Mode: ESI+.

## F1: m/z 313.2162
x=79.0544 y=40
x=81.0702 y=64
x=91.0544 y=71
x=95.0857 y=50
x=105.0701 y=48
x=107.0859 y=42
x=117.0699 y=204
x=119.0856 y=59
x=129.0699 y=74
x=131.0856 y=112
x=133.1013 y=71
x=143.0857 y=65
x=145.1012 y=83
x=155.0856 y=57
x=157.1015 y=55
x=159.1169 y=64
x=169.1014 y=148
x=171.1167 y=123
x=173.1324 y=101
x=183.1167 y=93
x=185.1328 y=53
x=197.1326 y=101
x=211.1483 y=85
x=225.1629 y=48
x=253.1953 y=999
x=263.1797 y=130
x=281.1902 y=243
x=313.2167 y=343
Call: Ion formula C21H29O2+; adduct and structure open. Eluted at 11.1 min.
Fragment ions: 81.0702 = C6H9+; 91.0544 = C7H7+; 95.0857 = C7H11+; 105.0701 = C8H9+; 107.0859 = C8H11+; 117.0699 = C9H9+; 119.0856 = C9H11+; 129.0699 = C10H9+; 143.0857 = C11H11+; 145.1012 = C11H13+; 155.0856 = C12H11+; 157.1015 = C12H13+; 159.1169 = C12H15+; 169.1014 = C13H13+; 171.1167 = C13H15+; 173.1324 = C13H17+; 183.1167 = C14H15+; 185.1328 = C14H17+; 197.1326 = C15H17+; 211.1483 = C16H19+; 253.1953 = C19H25+ loss of C2H4O2; 263.1797 = C20H23+ loss of CH6O2; 281.1902 = C20H25O+ loss of CH4O; 313.2167 = C21H29O2+ (precursor)

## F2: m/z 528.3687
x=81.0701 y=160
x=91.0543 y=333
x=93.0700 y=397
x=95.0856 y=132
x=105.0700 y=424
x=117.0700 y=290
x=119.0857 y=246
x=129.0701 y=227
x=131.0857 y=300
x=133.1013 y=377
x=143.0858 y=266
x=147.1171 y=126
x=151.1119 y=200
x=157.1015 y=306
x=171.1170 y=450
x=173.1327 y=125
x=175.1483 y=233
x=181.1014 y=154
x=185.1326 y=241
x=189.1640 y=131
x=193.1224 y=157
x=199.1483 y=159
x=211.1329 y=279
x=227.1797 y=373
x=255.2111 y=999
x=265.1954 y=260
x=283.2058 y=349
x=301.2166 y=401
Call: Ion formula C32H50NO5+; adduct and structure open. Eluted at 11.0 min.
Fragment ions: 81.0701 = C6H9+; 91.0543 = C7H7+; 93.0700 = C7H9+; 95.0856 = C7H11+; 105.0700 = C8H9+; 117.0700 = C9H9+; 119.0857 = C9H11+; 129.0701 = C10H9+; 143.0858 = C11H11+; 147.1171 = C11H15+; 151.1119 = C10H15O+; 157.1015 = C12H13+; 171.1170 = C13H15+; 173.1327 = C13H17+; 175.1483 = C13H19+; 181.1014 = C14H13+; 185.1326 = C14H17+; 189.1640 = C14H21+; 193.1224 = C12H17O2+; 199.1483 = C15H19+; 211.1329 = C12H19O3+; 227.1797 = C17H23+; 255.2111 = C19H27+; 265.1954 = C20H25+; 283.2058 = C20H27O+; 301.2166 = C20H29O2+

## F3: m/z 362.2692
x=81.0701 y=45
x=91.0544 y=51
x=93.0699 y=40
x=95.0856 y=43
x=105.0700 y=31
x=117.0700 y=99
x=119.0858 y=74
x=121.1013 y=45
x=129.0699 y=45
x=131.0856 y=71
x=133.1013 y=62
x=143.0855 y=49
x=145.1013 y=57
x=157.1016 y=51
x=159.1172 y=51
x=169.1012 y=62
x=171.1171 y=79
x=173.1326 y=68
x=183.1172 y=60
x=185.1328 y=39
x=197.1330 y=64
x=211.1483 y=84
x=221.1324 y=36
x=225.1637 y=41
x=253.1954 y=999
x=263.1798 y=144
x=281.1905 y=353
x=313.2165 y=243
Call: Ion formula C22H36NO3+; adduct and structure open. Eluted at 11.1 min.
Fragment ions: 81.0701 = C6H9+; 91.0544 = C7H7+; 95.0856 = C7H11+; 117.0700 = C9H9+; 119.0858 = C9H11+; 129.0699 = C10H9+; 143.0855 = C11H11+; 145.1013 = C11H13+; 157.1016 = C12H13+; 159.1172 = C12H15+; 169.1012 = C13H13+; 171.1171 = C13H15+; 173.1326 = C13H17+; 183.1172 = C14H15+; 197.1330 = C15H17+; 253.1954 = C19H25+; 263.1798 = C20H23+ loss of C2H13NO3; 281.1905 = C20H25O+ loss of C2H11NO2; 313.2165 = C21H29O2+ loss of CH7NO

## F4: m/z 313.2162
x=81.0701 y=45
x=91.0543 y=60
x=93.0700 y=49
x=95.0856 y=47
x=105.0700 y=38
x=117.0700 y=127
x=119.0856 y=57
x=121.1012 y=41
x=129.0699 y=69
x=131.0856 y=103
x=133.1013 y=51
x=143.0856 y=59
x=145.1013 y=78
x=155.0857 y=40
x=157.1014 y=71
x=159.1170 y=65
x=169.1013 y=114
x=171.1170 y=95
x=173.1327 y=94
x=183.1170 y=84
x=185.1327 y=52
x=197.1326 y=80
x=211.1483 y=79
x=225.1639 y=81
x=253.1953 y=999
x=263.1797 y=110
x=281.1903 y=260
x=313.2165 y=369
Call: Ion formula C21H29O2+; adduct and structure open. Eluted at 11.0 min.
Fragment ions: 81.0701 = C6H9+; 91.0543 = C7H7+; 93.0700 = C7H9+; 95.0856 = C7H11+; 117.0700 = C9H9+; 119.0856 = C9H11+; 129.0699 = C10H9+; 143.0856 = C11H11+; 145.1013 = C11H13+; 155.0857 = C12H11+; 157.1014 = C12H13+; 159.1170 = C12H15+; 169.1013 = C13H13+; 171.1170 = C13H15+; 173.1327 = C13H17+; 183.1170 = C14H15+; 185.1327 = C14H17+; 197.1326 = C15H17+; 211.1483 = C16H19+; 225.1639 = C17H21+ loss of C4H8O2; 253.1953 = C19H25+ loss of C2H4O2; 263.1797 = C20H23+ loss of CH6O2; 281.1903 = C20H25O+ loss of CH4O; 313.2165 = C21H29O2+ (precursor)

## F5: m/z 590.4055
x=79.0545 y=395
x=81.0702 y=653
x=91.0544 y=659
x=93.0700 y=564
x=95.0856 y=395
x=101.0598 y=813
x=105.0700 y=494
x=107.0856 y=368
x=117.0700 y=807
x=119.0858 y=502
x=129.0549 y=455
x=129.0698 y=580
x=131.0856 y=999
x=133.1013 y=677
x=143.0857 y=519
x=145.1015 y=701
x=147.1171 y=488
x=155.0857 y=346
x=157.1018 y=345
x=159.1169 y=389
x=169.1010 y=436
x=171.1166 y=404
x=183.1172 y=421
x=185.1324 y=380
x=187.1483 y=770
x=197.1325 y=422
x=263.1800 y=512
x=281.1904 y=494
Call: Tentative composition C34H56NO7+. Eluted at 11.0 min.
Fragment ions: 79.0545 = C6H7+; 81.0702 = C6H9+; 91.0544 = C7H7+; 93.0700 = C7H9+; 95.0856 = C7H11+; 101.0598 = C5H9O2+; 105.0700 = C8H9+; 107.0856 = C8H11+; 117.0700 = C9H9+; 119.0858 = C9H11+; 129.0549 = C6H9O3+; 129.0698 = C10H9+; 143.0857 = C11H11+; 145.1015 = C11H13+; 147.1171 = C11H15+; 155.0857 = C12H11+; 157.1018 = C12H13+; 159.1169 = C12H15+; 169.1010 = C13H13+; 171.1166 = C13H15+; 183.1172 = C14H15+; 185.1324 = C14H17+; 187.1483 = C14H19+; 197.1325 = C15H17+; 263.1800 = C20H23+; 281.1904 = C20H25O+

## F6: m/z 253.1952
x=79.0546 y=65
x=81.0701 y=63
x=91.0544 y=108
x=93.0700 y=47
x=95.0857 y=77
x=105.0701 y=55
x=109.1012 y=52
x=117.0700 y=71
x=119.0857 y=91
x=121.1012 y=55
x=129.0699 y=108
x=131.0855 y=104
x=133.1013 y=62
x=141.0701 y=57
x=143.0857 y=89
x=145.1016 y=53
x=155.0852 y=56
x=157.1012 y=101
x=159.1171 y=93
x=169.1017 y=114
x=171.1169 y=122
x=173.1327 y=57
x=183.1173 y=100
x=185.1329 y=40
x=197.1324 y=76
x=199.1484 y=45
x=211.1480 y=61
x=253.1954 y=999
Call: Ion formula C19H25+; adduct and structure open. May be an in-source fragment. Eluted at 11.1 min.
Fragment ions: 79.0546 = C6H7+; 81.0701 = C6H9+; 91.0544 = C7H7+; 93.0700 = C7H9+; 95.0857 = C7H11+; 105.0701 = C8H9+; 109.1012 = C8H13+; 117.0700 = C9H9+; 119.0857 = C9H11+; 129.0699 = C10H9+; 141.0701 = C11H9+; 143.0857 = C11H11+; 145.1016 = C11H13+; 155.0852 = C12H11+ loss of C7H14; 157.1012 = C12H13+ loss of C7H12; 159.1171 = C12H15+ loss of C7H10; 169.1017 = C13H13+ loss of C6H12; 171.1169 = C13H15+ loss of C6H10; 173.1327 = C13H17+ loss of C6H8; 183.1173 = C14H15+ loss of C5H10; 185.1329 = C14H17+ loss of C5H8; 197.1324 = C15H17+ loss of C4H8; 199.1484 = C15H19+ loss of C4H6; 211.1480 = C16H19+ loss of C3H6; 253.1954 = C19H25+ (precursor)

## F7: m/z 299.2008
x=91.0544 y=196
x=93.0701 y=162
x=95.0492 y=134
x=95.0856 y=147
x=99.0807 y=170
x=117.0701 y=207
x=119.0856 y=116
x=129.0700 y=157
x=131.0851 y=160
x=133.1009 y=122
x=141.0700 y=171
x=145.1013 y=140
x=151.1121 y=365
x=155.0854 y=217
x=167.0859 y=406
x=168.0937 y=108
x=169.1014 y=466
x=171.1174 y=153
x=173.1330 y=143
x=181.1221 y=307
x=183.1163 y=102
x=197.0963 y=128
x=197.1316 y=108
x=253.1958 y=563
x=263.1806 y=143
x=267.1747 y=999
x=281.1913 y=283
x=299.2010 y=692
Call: Ion formula C20H27O2+; adduct and structure open. Eluted at 11.0 min.
Fragment ions: 91.0544 = C7H7+; 93.0701 = C7H9+; 95.0492 = C6H7O+; 95.0856 = C7H11+; 99.0807 = C6H11O+; 117.0701 = C9H9+; 119.0856 = C9H11+; 129.0700 = C10H9+; 141.0700 = C11H9+; 145.1013 = C11H13+; 151.1121 = C10H15O+; 155.0854 = C12H11+; 167.0859 = C13H11+; 168.0937 = C13H12+•; 169.1014 = C13H13+; 171.1174 = C13H15+; 173.1330 = C13H17+; 181.1221 = C11H17O2+; 183.1163 = C14H15+; 197.0963 = C14H13O+; 253.1958 = C19H25+ loss of CH2O2; 263.1806 = C20H23+ loss of 2 H2O; 267.1747 = C19H23O+ loss of CH4O; 281.1913 = C20H25O+ loss of H2O; 299.2010 = C20H27O2+ (precursor)

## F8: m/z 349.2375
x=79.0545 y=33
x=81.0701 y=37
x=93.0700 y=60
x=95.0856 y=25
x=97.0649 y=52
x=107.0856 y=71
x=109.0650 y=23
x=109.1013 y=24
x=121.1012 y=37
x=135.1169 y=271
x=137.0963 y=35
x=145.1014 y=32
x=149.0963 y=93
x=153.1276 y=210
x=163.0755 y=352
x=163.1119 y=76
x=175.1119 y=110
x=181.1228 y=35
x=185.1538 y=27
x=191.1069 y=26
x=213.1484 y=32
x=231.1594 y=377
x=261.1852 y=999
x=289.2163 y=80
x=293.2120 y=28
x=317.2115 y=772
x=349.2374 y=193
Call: C21H33O4+; most likely C21H32O4 as [M+H]+. No structure assigned. Eluted at 11.1 min.
Fragment ions: 93.0700 = C7H9+; 97.0649 = C6H9O+; 107.0856 = C8H11+; 135.1169 = C10H15+; 149.0963 = C10H13O+; 153.1276 = C10H17O+; 163.0755 = C10H11O2+; 163.1119 = C11H15O+; 175.1119 = C12H15O+; 231.1594 = C12H23O4+; 261.1852 = C17H25O2+ loss of C4H8O2; 289.2163 = C19H29O2+ loss of C2H4O2; 317.2115 = C20H29O3+ loss of CH4O; 349.2374 = C21H33O4+ (precursor)

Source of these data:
Source: Pseudo-nitzschia cuspidata
Instrument: Q Exactive
Study design: Cultures of the diatom Pseudo-nitzschia cuspidata treated with jasmonic acid were analysed by LC-MS on a Q Exactive, alongside domoic acid and related standards, blanks and QC runs.
Run details: treatment: jasmonic acid; method: Q Exactive
Study: 220420 PcuspJA EnvMetabOrbi
Accession: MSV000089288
